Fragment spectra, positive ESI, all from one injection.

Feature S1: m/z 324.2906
m/z 56.0499: 52 [C3H6N+], m/z 60.0447: 59 [C2H6NO+], m/z 67.0545: 68 [C5H7+], m/z 79.0544: 93 [C6H7+], m/z 81.0701: 57 [C6H9+], m/z 82.0653: 268 [C5H8N+], m/z 93.0702: 52 [C7H9+], m/z 95.0857: 43 [C7H11+], m/z 96.0810: 72 [C6H10N+], m/z 121.1013: 48 [C9H13+], m/z 252.2690: 75 [C17H34N+ (loss of C3H4O2)], m/z 264.2690: 1000 [C18H34N+ (loss of C2H4O2)], m/z 306.2796: 106 [C20H36NO+ (loss of H2O)], m/z 324.2900: 55 [precursor]
-> Cer 18:1;O2/2:0, C20H39NO3, [M+H-H2O]+ (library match). Compound class: ceramide. Retention time: 8.0 min.

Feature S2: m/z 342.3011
m/z 56.0498: 49 [C3H6N+], m/z 67.0545: 59 [C5H7+], m/z 79.0545: 68 [C6H7+], m/z 81.0700: 51 [C6H9+], m/z 82.0653: 209 [C5H8N+], m/z 93.0702: 41 [C7H9+], m/z 95.0858: 43, m/z 96.0811: 56 [C6H10N+], m/z 252.2685: 80 [C17H34N+ (loss of C3H6O3)], m/z 264.2689: 1000 [C18H34N+ (loss of C2H6O3)], m/z 294.2795: 56 [C19H36NO+ (loss of CH4O2)], m/z 306.2795: 167 [C20H36NO+ (loss of 2 H2O)], m/z 324.2892: 70 [C20H38NO2+ (loss of H2O)]
-> [M+H]+ of Cer 18:1;O2/2:0, C20H39NO3; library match, given at the level the spectrum supports. Retention time: 8.0 min.

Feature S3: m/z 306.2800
m/z 79.0544: 67 [C6H7+], m/z 82.0653: 225 [C5H8N+], m/z 96.0810: 45 [C6H10N+], m/z 264.2689: 1000 [C18H34N+ (loss of C2H2O)], m/z 306.2797: 158 [precursor]
-> Best ion formula, uncertain: C20H36NO+. Confidence 0.74. May be an in-source fragment of S2. Retention time: 8.0 min.

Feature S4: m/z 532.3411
m/z 55.0546: 151 [C4H7+], m/z 57.0338: 95 [C3H5O+], m/z 67.0545: 346 [C5H7+], m/z 69.0700: 98 [C5H9+], m/z 79.0544: 172 [C6H7+], m/z 81.0701: 325 [C6H9+], m/z 83.0857: 52 [C6H11+], m/z 91.0544: 42 [C7H7+], m/z 93.0700: 200 [C7H9+], m/z 95.0855: 203 [C7H11+], m/z 107.0859: 72 [C8H11+], m/z 109.1012: 85 [C8H13+], m/z 115.9863: 41, m/z 121.1015: 60 [C9H13+], m/z 143.9786: 41, m/z 159.1414: 45, m/z 341.0356: 46, m/z 358.4257: 42, m/z 391.3211: 1000 [C25H43O3+ (loss of C2H8NO4P)], m/z 477.5446: 48, m/z 521.8931: 49
-> Fragments are those of a lysophosphatidylethanolamine. Mass fits LPE 22:3, C27H50NO7P, as [M+H]+. Retention time: 8.0 min.

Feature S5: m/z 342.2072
m/z 58.0490: 51, m/z 62.9441: 46, m/z 107.0851: 41 [C8H11+], m/z 168.9449: 52, m/z 190.1522: 51, m/z 213.0789: 53, m/z 252.1024: 97, m/z 284.1651: 292 [C18H22NO2+ (loss of C3H6O)], m/z 289.8352: 46, m/z 296.2013: 80 [C20H26NO+ (loss of CH2O2)], m/z 324.1961: 1000 [C21H26NO2+ (loss of H2O)], m/z 342.2077: 259 [precursor]
-> The ion is C21H28NO3+. Confidence 0.95. Retention time: 8.1 min.

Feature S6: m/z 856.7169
m/z 60.0811: 79 [C3H10N+], m/z 86.0967: 355 [C5H12N+], m/z 86.9030: 49, m/z 125.0001: 150 [C2H6O4P+], m/z 161.8099: 49, m/z 184.0737: 1000 [C5H15NO4P+], m/z 759.7769: 68, m/z 856.7142: 73 [precursor]
-> [M+H]+ of PC O-42:2, C50H98NO7P (rule-based lipid annotation). Retention time: 8.1 min.

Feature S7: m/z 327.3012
m/z 57.0702: 77 [C4H9+], m/z 67.0546: 66 [C5H7+], m/z 69.0702: 56 [C5H9+], m/z 71.0606: 1000 [C3H7N2+], m/z 71.0857: 70 [C5H11+], m/z 72.0446: 641 [C3H6NO+], m/z 81.0700: 46 [C6H9+], m/z 89.0712: 384 [C3H9N2O+], m/z 95.0860: 61 [C7H11+], m/z 101.9607: 42, m/z 109.1012: 48 [C8H13+], m/z 117.1479: 50, m/z 174.9393: 50, m/z 266.2846: 50 [C18H36N+ (loss of CH3NO2)], m/z 267.2869: 72, m/z 282.2792: 256 [C18H36NO+ (loss of CH3NO)], m/z 291.2210: 48, m/z 299.3069: 82 [C18H39N2O+ (loss of CO)], m/z 309.2989: 64, m/z 327.3044: 152 [precursor]
-> Likely formula C19H38N2O2 ([M+H]+, ion C19H39N2O2+). Confidence 0.91. Retention time: 8.2 min.
Candidates for C19H38N2O2 [M+H]+, with the chance of each: CCCCCCCCCCCCCCCC(=O)NCCNC=O (in silico) 0.07; N-(3-amino-3-oxopropyl)hexadecanamide, CCCCCCCCCCCCCCCC(=O)NCCC(N)=O 0.04; other 0.89

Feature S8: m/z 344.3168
m/z 55.0547: 106 [C4H7+], m/z 56.0499: 42 [C3H6N+], m/z 57.0703: 51 [C4H9+], m/z 60.0448: 576 [C2H6NO+], m/z 67.0545: 198 [C5H7+], m/z 69.0701: 104 [C5H9+], m/z 70.0654: 139 [C4H8N+], m/z 81.0701: 211 [C6H9+], m/z 83.0856: 75 [C6H11+], m/z 95.0858: 229 [C7H11+], m/z 97.1014: 60 [C7H13+], m/z 109.1015: 89 [C8H13+], m/z 254.2840: 42 [C17H36N+ (loss of C3H6O3)], m/z 266.2845: 306 [C18H36N+ (loss of C2H6O3)], m/z 284.2953: 160 [C18H38NO+ (loss of C2H4O2)], m/z 308.2958: 105 [C20H38NO+ (loss of 2 H2O)], m/z 326.3058: 1000 [C20H40NO2+ (loss of H2O)], m/z 344.3167: 42 [precursor]
-> [M+H]+ of Cer 20:0;O2, C20H41NO3. Confidence 0.92. Retention time: 8.2 min.

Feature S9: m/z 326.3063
m/z 55.0546: 210 [C4H7+], m/z 60.0447: 546 [C2H6NO+], m/z 67.0544: 116 [C5H7+], m/z 69.0700: 144 [C5H9+], m/z 79.0544: 41 [C6H7+], m/z 81.0700: 174 [C6H9+], m/z 83.0857: 148 [C6H11+], m/z 93.9463: 41, m/z 95.0857: 175 [C7H11+], m/z 97.1015: 106 [C7H13+], m/z 109.1017: 76 [C8H13+], m/z 111.1169: 44 [C8H15+], m/z 212.1926: 43, m/z 223.2220: 47, m/z 266.2846: 1000 [C18H36N+ (loss of C2H4O2)], m/z 284.2948: 54 [C18H38NO+ (loss of C2H2O)], m/z 308.2952: 493 [C20H38NO+ (loss of H2O)], m/z 326.3066: 489 [precursor]
-> The ion is C20H40NO2+. Confidence 1.00. Co-elutes with S8, which gives this ion as a fragment: possibly formed in the source. Retention time: 8.2 min.

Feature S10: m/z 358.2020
m/z 57.0702: 148 [C4H9+], m/z 71.0492: 153 [C4H7O+], m/z 79.0107: 75, m/z 80.9222: 61, m/z 161.1735: 68, m/z 214.0860: 175 [C13H12NO2+ (loss of C8H16O2)], m/z 242.1181: 145 [C15H16NO2+ (loss of C6H12O2)], m/z 243.1238: 93, m/z 260.1290: 101 [C15H18NO3+ (loss of C6H10O)], m/z 284.1292: 84 [C17H18NO3+ (loss of C4H10O)], m/z 294.1500: 103 [C19H20NO2+ (loss of C2H8O2)], m/z 298.1804: 119 [C19H24NO2+ (loss of C2H4O2)], m/z 322.1801: 152 [C21H24NO2+ (loss of 2 H2O)], m/z 323.1882: 403 [C21H25NO2+•], m/z 340.1911: 1000 [C21H26NO3+ (loss of H2O)], m/z 341.1976: 102 [C21H27NO3+•], m/z 358.2016: 247 [precursor]
-> The ion is C21H28NO4+. Confidence 0.99. Retention time: 8.2 min.

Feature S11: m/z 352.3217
m/z 55.0182: 123 [C3H3O+], m/z 55.0547: 139 [C4H7+], m/z 57.0702: 100 [C4H9+], m/z 67.0545: 555 [C5H7+], m/z 69.0701: 314 [C5H9+], m/z 71.0856: 68 [C5H11+], m/z 79.0544: 85 [C6H7+], m/z 81.0701: 671 [C6H9+], m/z 83.0858: 268 [C6H11+], m/z 93.0702: 122 [C7H9+], m/z 95.0858: 656 [C7H11+], m/z 97.0650: 108 [C6H9O+], m/z 97.1014: 131 [C7H13+], m/z 107.0858: 103 [C8H11+], m/z 109.1016: 330 [C8H13+], m/z 121.1013: 109 [C9H13+], m/z 123.1171: 192 [C9H15+], m/z 153.1277: 111 [C10H17O+ (loss of C12H25NO)], m/z 311.1259: 71, m/z 317.2848: 165 [C22H37O+ (loss of H2O + NH3)], m/z 335.2950: 1000 [C22H39O2+ (loss of NH3)], m/z 352.3220: 428 [precursor]
-> Likely formula C22H38O2 ([M+NH4]+, ion C22H42NO2+). Likely class: Fatty Acyls. Confidence 0.90. Retention time: 8.3 min.

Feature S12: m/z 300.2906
m/z 57.0703: 148 [C4H9+], m/z 62.0604: 1000 [C2H8NO+], m/z 71.0857: 85 [C5H11+], m/z 95.0857: 51 [C7H11+], m/z 283.2642: 109 [C18H35O2+ (loss of NH3)], m/z 300.2901: 251 [precursor]
-> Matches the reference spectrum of Palmitoylethanolamide. Formula C18H37NO2, ion [M+H]+, structure CCCCCCCCCCCCCCCC(=O)NCCO. Branching and double-bond position are not determined by this spectrum. Compound class: Organic acids and derivatives > Carboximidic acids and derivatives. Retention time: 8.3 min.

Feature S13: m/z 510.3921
m/z 60.0809: 141 [C3H10N+], m/z 86.0965: 319 [C5H12N+], m/z 104.1070: 1000 [C5H14NO+], m/z 125.0000: 178 [C2H6O4P+], m/z 184.0734: 171 [C5H15NO4P+], m/z 399.9387: 41, m/z 510.3914: 322 [precursor]
-> LPC O-18:0, C26H56NO6P, [M+H]+ (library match). The spectrum gives chain length, not branching or attachment site. (ether lysophosphatidylcholine). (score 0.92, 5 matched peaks). Retention time: 8.4 min.

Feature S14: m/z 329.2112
m/z 69.0700: 94 [C5H9+], m/z 81.0699: 65 [C6H9+], m/z 95.0855: 82 [C7H11+], m/z 105.0699: 35 [C8H9+], m/z 109.1012: 47 [C8H13+], m/z 121.1012: 42 [C9H13+], m/z 133.1012: 48 [C10H13+ (loss of C11H16O3)], m/z 153.0547: 44 [C8H9O3+ (loss of C13H20)], m/z 199.0751: 54 [C13H11O2+ (loss of C8H18O)], m/z 207.1016: 86 [C12H15O3+ (loss of C9H14)], m/z 209.1170: 123 [C12H17O3+ (loss of C9H12)], m/z 213.0903: 63 [C14H13O2+ (loss of C7H16O)], m/z 215.0701: 35 [C13H11O3+ (loss of C8H18)], m/z 217.0855: 54 [C13H13O3+ (loss of C8H16)], m/z 229.0858: 563 [C14H13O3+ (loss of C7H16)], m/z 233.1171: 55 [C14H17O3+ (loss of C7H12)], m/z 259.1689: 137 [C17H23O2+ (loss of C4H6O)], m/z 273.1482: 79 [C17H21O3+ (loss of C4H8)], m/z 286.1562: 385 [C18H22O3+•], m/z 287.1642: 426 [C18H23O3+ (loss of C3H6)], m/z 311.1985: 36, m/z 329.2108: 1000 [precursor]
-> The ion is C21H29O3+. Confidence 0.99. Retention time: 8.4 min.

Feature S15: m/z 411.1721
m/z 52.0438: 51, m/z 65.0713: 57, m/z 86.0077: 56, m/z 91.0542: 107 [C7H7+], m/z 133.0649: 69, m/z 152.0619: 93, m/z 168.0562: 58, m/z 233.0356: 136 [C12H10O3P+ (loss of C12H18O)], m/z 327.0779: 1000 [C18H16O4P+ (loss of C6H12)], m/z 369.1248: 610 [C21H22O4P+ (loss of C3H6)], m/z 411.1693: 125 [precursor]
-> Level 3: C24H27O4P | [M+H]+ | Bis(2-isopropylphenyl) phenyl phosphate or isomer | CC(C)c1ccccc1OP(=O)(Oc1ccccc1)Oc1ccccc1C(C)C. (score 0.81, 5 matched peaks). Retention time: 8.5 min.

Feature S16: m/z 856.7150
m/z 60.0811: 57 [C3H10N+], m/z 86.0963: 293 [C5H12N+], m/z 124.9996: 148 [C2H6O4P+], m/z 184.0734: 1000 [C5H15NO4P+], m/z 381.2653: 54, m/z 416.9430: 51, m/z 748.2902: 53
-> Lipid: PC O-42:2 (C50H98NO7P, [M+H]+). Retention time: 8.5 min.

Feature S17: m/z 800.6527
m/z 60.0809: 48 [C3H10N+], m/z 86.0965: 311 [C5H12N+], m/z 123.9798: 42 [CH3NO4P+], m/z 125.0001: 246 [C2H6O4P+], m/z 172.9393: 42, m/z 184.0734: 1000 [C5H15NO4P+], m/z 467.8390: 45, m/z 643.8738: 50
-> ether phosphatidylcholine; PC O-38:2; C46H90NO7P; [M+H]+. Retention time: 8.7 min.

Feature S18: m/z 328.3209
m/z 55.0544: 112 [C4H7+], m/z 60.0446: 257 [C2H6NO+], m/z 69.0529: 58, m/z 69.0699: 205 [C5H9+], m/z 83.0855: 86 [C6H11+], m/z 97.1012: 78 [C7H13+], m/z 268.2999: 1000 [C18H38N+ (loss of C2H4O2)], m/z 310.3104: 492 [C20H40NO+ (loss of H2O)], m/z 328.3212: 114 [precursor]
-> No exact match. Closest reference: N-(10-hydroxy-10-methylundecyl)acetamide, CC(=O)NCCCCCCCCCC(C)(C)O ([M+H]+ 244.2271), shifted by +84.0939 (+C6H12). Ion C20H42NO2+, neutral C20H41NO2. The scaffold is a hypothesis. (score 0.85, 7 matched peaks). Retention time: 8.7 min.

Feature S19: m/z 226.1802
m/z 55.0546: 235 [C4H7+ (loss of C9H17NO2)], m/z 67.0544: 645 [C5H7+ (loss of C8H17NO2)], m/z 69.0698: 173 [C5H9+ (loss of C8H15NO2)], m/z 79.0542: 401 [C6H7+ (loss of C7H17NO2)], m/z 81.0699: 1000 [C6H9+ (loss of C7H15NO2)], m/z 83.0490: 122 [C5H7O+ (loss of C8H17NO)], m/z 83.0857: 207 [C6H11+ (loss of C7H13NO2)], m/z 93.0700: 504 [C7H9+ (loss of C6H15NO2)], m/z 95.0855: 965 [C7H11+ (loss of C6H13NO2)], m/z 97.0646: 172 [C6H9O+ (loss of C7H15NO)], m/z 107.0854: 562 [C8H11+ (loss of C5H13NO2)], m/z 117.9796: 151, m/z 121.1013: 240 [C9H13+ (loss of C4H11NO2)], m/z 131.0857: 432 [C10H11+ (loss of C3H13NO2)], m/z 147.1166: 126 [C11H15+ (loss of C2H9NO2)], m/z 149.1326: 135 [C11H17+ (loss of C2H7NO2)], m/z 161.9697: 142, m/z 163.1480: 236 [C12H19+ (loss of CH5NO2)], m/z 173.1326: 581 [C13H17+ (loss of 2 H2O + NH3)], m/z 191.1429: 169 [C13H19O+ (loss of H2O + NH3)], m/z 209.1537: 192 [C13H21O2+ (loss of NH3)], m/z 226.1795: 456 [precursor]
-> The ion is C13H24NO2+. Confidence 1.00. Retention time: 8.8 min.

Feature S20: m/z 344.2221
m/z 69.0700: 144 [C5H9+], m/z 70.9123: 56, m/z 80.0495: 90 [C5H6N+], m/z 81.0699: 105 [C6H9+], m/z 85.9153: 65, m/z 93.0700: 128 [C7H9+], m/z 95.0861: 69 [C7H11+], m/z 107.0861: 81 [C8H11+], m/z 109.1008: 87 [C8H13+], m/z 135.1169: 209 [C10H15+], m/z 149.1108: 64, m/z 200.1064: 68 [C13H14NO+ (loss of C8H16O2)], m/z 212.8650: 71, m/z 228.1016: 109 [C14H14NO2+ (loss of C7H16O)], m/z 284.1641: 136 [C18H22NO2+ (loss of C3H8O)], m/z 298.2170: 78 [C20H28NO+ (loss of CH2O2)], m/z 309.1808: 80, m/z 326.2112: 229 [C21H28NO2+ (loss of H2O)], m/z 327.2198: 137 [C21H29NO2+•], m/z 344.2225: 1000 [precursor]
-> Likely formula C21H29NO3 ([M+H]+, ion C21H30NO3+). Confidence 0.94. Retention time: 9.3 min.
Candidates for C21H29NO3 [M+H]+, with the chance of each: C=C(C)C1CCC(C)=CC1c1c(O)cc(CCCCC)c(N=O)c1O 0.20; CCCCc1cc(N)c2c(c1C(=O)O)OC(C)(C)C1CCC(C)=CC21 0.06; CCCCc1cc2c(c(N)c1C(=O)O)C1C=C(C)CCC1C(C)(C)O2 0.05; other 0.69

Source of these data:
Source: Homo sapiens
MS platform: Q Exactive
Treatment: before Trikafta
Clinical group: cystic fibrosis
Title: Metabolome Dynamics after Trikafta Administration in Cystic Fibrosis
